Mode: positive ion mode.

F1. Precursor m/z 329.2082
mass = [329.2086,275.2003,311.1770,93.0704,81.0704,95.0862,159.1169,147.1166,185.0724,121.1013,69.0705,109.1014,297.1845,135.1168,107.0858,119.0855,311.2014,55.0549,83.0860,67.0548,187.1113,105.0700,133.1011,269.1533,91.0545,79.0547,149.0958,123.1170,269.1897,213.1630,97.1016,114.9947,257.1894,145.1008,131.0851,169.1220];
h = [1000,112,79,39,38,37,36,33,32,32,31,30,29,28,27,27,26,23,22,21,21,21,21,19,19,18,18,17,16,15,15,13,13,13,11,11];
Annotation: Ion formula C19H30NaO3+; adduct and structure open. Another ion of the same compound would help confirm this. Eluted at 10.7 min.
Annotated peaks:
  55.0549 = C4H7+
  67.0548 = C5H7+
  69.0705 = C5H9+
  79.0547 = C6H7+
  81.0704 = C6H9+
  83.0860 = C6H11+
  91.0545 = C7H7+
  93.0704 = C7H9+
  95.0862 = C7H11+
  97.1016 = C7H13+
  105.0700 = C8H9+
  107.0858 = C8H11+
  109.1014 = C8H13+
  119.0855 = C9H11+
  121.1013 = C9H13+
  123.1170 = C9H15+
  131.0851 = C10H11+ (C9H19NaO3 lost)
  133.1011 = C10H13+ (C9H17NaO3 lost)
  135.1168 = C10H15+ (C9H15NaO3 lost)
  145.1008 = C11H13+ (C8H17NaO3 lost)
  147.1166 = C11H15+ (C8H15NaO3 lost)
  149.0958 = C10H13O+ (C9H17NaO2 lost)
  159.1169 = C12H15+ (C7H15NaO3 lost)
  169.1220 = C10H17O2+ (C9H13NaO lost)
  187.1113 = C13H15O+ (C6H15NaO2 lost)
  257.1894 = C18H25O+ (CH5NaO2 lost)
  269.1897 = C19H25O+ (H5NaO2 lost)
  275.2003 = C18H27O2+ (CH3NaO lost)
  329.2086 = precursor

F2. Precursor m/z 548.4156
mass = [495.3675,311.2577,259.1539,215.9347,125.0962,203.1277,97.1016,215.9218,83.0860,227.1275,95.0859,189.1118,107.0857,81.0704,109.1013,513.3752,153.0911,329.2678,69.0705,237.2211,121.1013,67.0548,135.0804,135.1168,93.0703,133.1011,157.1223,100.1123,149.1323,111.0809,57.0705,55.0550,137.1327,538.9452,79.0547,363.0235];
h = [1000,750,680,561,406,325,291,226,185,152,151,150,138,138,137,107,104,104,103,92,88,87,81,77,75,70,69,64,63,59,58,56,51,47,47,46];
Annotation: Likely formula C29H54O8 ([M+NH4]+, ion C29H58NO8+). Eluted at 10.8 min.
Annotated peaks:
  55.0550 = C4H7+
  57.0705 = C4H9+
  67.0548 = C5H7+
  69.0705 = C5H9+
  79.0547 = C6H7+
  81.0704 = C6H9+
  83.0860 = C6H11+
  93.0703 = C7H9+
  95.0859 = C7H11+
  97.1016 = C7H13+
  107.0857 = C8H11+
  109.1013 = C8H13+
  111.0809 = C7H11O+
  121.1013 = C9H13+
  125.0962 = C8H13O+
  133.1011 = C10H13+
  135.0804 = C9H11O+
  135.1168 = C10H15+
  137.1327 = C10H17+
  149.1323 = C11H17+
  153.0911 = C9H13O2+
  157.1223 = C9H17O2+
  189.1118 = C9H17O4+
  203.1277 = C10H19O4+
  227.1275 = C12H19O4+
  237.2211 = C16H29O+
  259.1539 = C13H23O5+
  311.2577 = C19H35O3+
  495.3675 = C29H51O6+ (2 H2O + NH3 lost)

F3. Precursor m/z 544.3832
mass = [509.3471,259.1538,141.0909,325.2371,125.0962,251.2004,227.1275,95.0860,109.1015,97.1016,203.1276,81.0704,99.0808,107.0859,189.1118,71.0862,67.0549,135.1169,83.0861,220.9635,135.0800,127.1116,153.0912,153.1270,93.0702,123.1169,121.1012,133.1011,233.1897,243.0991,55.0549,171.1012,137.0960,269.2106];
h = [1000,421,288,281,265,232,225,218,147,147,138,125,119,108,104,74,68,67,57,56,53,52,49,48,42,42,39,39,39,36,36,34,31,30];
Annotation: Likely formula C29H50O8 ([M+NH4]+, ion C29H54NO8+). Eluted at 10.7 min.
Annotated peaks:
  67.0549 = C5H7+
  71.0862 = C5H11+
  81.0704 = C6H9+
  83.0861 = C6H11+
  93.0702 = C7H9+
  95.0860 = C7H11+
  97.1016 = C7H13+
  99.0808 = C6H11O+
  107.0859 = C8H11+
  109.1015 = C8H13+
  123.1169 = C9H15+
  125.0962 = C8H13O+
  127.1116 = C8H15O+
  135.0800 = C9H11O+
  135.1169 = C10H15+
  141.0909 = C8H13O2+
  153.0912 = C9H13O2+
  153.1270 = C10H17O+
  189.1118 = C9H17O4+
  203.1276 = C10H19O4+
  227.1275 = C12H19O4+
  251.2004 = C16H27O2+
  259.1538 = C13H23O5+
  325.2371 = C19H33O4+
  509.3471 = C29H49O7+ (H2O + NH3 lost)

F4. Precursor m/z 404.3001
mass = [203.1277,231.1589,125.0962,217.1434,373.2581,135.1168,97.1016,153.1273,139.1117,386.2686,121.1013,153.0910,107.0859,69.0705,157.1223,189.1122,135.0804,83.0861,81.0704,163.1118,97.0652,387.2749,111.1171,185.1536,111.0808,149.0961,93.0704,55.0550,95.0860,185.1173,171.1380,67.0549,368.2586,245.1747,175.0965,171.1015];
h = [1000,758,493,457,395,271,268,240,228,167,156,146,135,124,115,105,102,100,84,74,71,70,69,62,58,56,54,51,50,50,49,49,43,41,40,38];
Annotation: Likely formula C21H38O6 ([M+NH4]+, ion C21H42NO6+). Class: Fatty Acyls. Eluted at 10.8 min.
Annotated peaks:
  55.0550 = C4H7+
  67.0549 = C5H7+
  69.0705 = C5H9+
  81.0704 = C6H9+
  83.0861 = C6H11+
  93.0704 = C7H9+
  95.0860 = C7H11+
  97.0652 = C6H9O+
  97.1016 = C7H13+
  107.0859 = C8H11+
  111.0808 = C7H11O+
  111.1171 = C8H15+
  121.1013 = C9H13+
  125.0962 = C8H13O+
  135.0804 = C9H11O+
  135.1168 = C10H15+
  139.1117 = C9H15O+
  149.0961 = C10H13O+
  153.0910 = C9H13O2+
  153.1273 = C10H17O+
  157.1223 = C9H17O2+
  163.1118 = C11H15O+
  171.1380 = C10H19O2+
  185.1173 = C10H17O3+
  185.1536 = C11H21O2+
  189.1122 = C9H17O4+
  203.1277 = C10H19O4+
  217.1434 = C11H21O4+ (C10H21NO2 lost)
  231.1589 = C12H23O4+ (C9H19NO2 lost)
  245.1747 = C13H25O4+ (C8H17NO2 lost)
  373.2581 = C20H37O6+ (CH5N lost)

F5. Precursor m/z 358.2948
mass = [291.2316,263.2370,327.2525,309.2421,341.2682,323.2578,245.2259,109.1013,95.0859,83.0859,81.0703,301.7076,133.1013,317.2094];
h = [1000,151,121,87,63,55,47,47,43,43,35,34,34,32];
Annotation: Ion formula C20H40NO4+; adduct and structure open. Eluted at 10.8 min.
Annotated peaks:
  83.0859 = C6H11+
  95.0859 = C7H11+
  109.1013 = C8H13+
  245.2259 = C18H29+ (C2H11NO4 lost)
  263.2370 = C18H31O+ (C2H9NO3 lost)
  291.2316 = C19H31O2+ (CH9NO2 lost)
  309.2421 = C19H33O3+ (CH7NO lost)
  323.2578 = C20H35O3+ (H2O + NH3 lost)
  327.2525 = C19H35O4+ (CH5N lost)
  341.2682 = C20H37O4+ (NH3 lost)

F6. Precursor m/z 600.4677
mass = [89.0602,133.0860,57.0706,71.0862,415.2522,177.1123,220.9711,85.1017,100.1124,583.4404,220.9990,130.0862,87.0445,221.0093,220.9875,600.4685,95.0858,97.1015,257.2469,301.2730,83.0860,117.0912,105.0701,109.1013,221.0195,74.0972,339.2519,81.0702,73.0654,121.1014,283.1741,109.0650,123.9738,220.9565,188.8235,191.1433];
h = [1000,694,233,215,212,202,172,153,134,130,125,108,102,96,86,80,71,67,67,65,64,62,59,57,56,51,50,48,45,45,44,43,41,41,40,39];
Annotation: Ion formula C30H66NO10+; adduct and structure open. Class: Organooxygen compounds. Eluted at 10.8 min.
Annotated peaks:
  57.0706 = C4H9+
  71.0862 = C5H11+
  73.0654 = C4H9O+
  81.0702 = C6H9+
  83.0860 = C6H11+
  85.1017 = C6H13+
  87.0445 = C4H7O2+
  89.0602 = C4H9O2+
  95.0858 = C7H11+
  97.1015 = C7H13+
  105.0701 = C8H9+
  109.0650 = C7H9O+
  109.1013 = C8H13+
  117.0912 = C6H13O2+
  121.1014 = C9H13+
  133.0860 = C6H13O3+
  177.1123 = C8H17O4+
  257.2469 = C16H33O2+
  600.4685 = precursor

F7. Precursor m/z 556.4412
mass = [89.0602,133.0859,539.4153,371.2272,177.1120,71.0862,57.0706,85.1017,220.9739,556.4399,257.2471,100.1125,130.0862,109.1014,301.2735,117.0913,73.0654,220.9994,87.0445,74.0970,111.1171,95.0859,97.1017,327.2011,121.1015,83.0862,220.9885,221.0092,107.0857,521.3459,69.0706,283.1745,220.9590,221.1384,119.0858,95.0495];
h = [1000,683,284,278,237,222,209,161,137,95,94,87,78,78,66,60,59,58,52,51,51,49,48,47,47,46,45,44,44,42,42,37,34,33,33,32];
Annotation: Ion formula C28H62NO9+; adduct and structure open. Eluted at 10.8 min.
Annotated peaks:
  57.0706 = C4H9+
  69.0706 = C5H9+
  71.0862 = C5H11+
  73.0654 = C4H9O+
  83.0862 = C6H11+
  85.1017 = C6H13+
  87.0445 = C4H7O2+
  89.0602 = C4H9O2+
  95.0859 = C7H11+
  97.1017 = C7H13+
  107.0857 = C8H11+
  109.1014 = C8H13+
  111.1171 = C8H15+
  117.0913 = C6H13O2+
  121.1015 = C9H13+
  133.0859 = C6H13O3+
  177.1120 = C8H17O4+
  257.2471 = C16H33O2+
  301.2735 = C18H37O3+
  327.2011 = C14H31O8+
  371.2272 = C16H35O9+ (C12H27N lost)
  539.4153 = C28H59O9+ (NH3 lost)
  556.4399 = precursor

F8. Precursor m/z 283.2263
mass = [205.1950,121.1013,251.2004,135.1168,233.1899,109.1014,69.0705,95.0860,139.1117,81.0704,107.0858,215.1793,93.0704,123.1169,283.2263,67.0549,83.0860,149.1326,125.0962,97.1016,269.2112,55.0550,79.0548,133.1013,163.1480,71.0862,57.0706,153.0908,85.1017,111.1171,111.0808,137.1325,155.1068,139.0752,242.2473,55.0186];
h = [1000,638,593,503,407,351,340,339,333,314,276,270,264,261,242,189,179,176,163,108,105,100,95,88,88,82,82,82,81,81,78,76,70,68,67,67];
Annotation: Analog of FA 15:1 methyl ester; mass difference +27.9949, +CO. That gives C17H30O3 ([M+H]+). The scaffold is a hypothesis. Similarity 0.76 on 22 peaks. Eluted at 10.7 min.
Annotated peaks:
  71.0862 = C5H11+
  79.0548 = C6H7+
  81.0704 = C6H9+
  83.0860 = C6H11+
  85.1017 = C6H13+ (C11H18O3 lost)
  93.0704 = C7H9+ (C10H22O3 lost)
  95.0860 = C7H11+ (C10H20O3 lost)
  97.1016 = C7H13+ (C10H18O3 lost)
  107.0858 = C8H11+ (C9H20O3 lost)
  109.1014 = C8H13+ (C9H18O3 lost)
  111.0808 = C7H11O+ (C10H20O2 lost)
  111.1171 = C8H15+ (C9H16O3 lost)
  121.1013 = C9H13+ (C8H18O3 lost)
  123.1169 = C9H15+ (C8H16O3 lost)
  125.0962 = C8H13O+ (C9H18O2 lost)
  135.1168 = C10H15+ (C7H16O3 lost)
  137.1325 = C10H17+ (C7H14O3 lost)
  139.0752 = C8H11O2+ (C9H20O lost)
  139.1117 = C9H15O+ (C8H16O2 lost)
  149.1326 = C11H17+ (C6H14O3 lost)
  153.0908 = C9H13O2+ (C8H18O lost)
  155.1068 = C9H15O2+ (C8H16O lost)
  163.1480 = C12H19+ (C5H12O3 lost)
  205.1950 = C15H25+ (C2H6O3 lost)
  233.1899 = C16H25O+ (CH6O2 lost)
  251.2004 = C16H27O2+ (CH4O lost)
  283.2263 = precursor

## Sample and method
Source given for the study: environmental samples
Preparation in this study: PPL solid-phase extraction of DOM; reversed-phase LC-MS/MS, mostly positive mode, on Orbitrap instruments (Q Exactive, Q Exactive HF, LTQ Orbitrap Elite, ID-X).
Material: algae extract 45% in marine DOM
Method: laboratory 8
Extract: PPL solid-phase extraction
Data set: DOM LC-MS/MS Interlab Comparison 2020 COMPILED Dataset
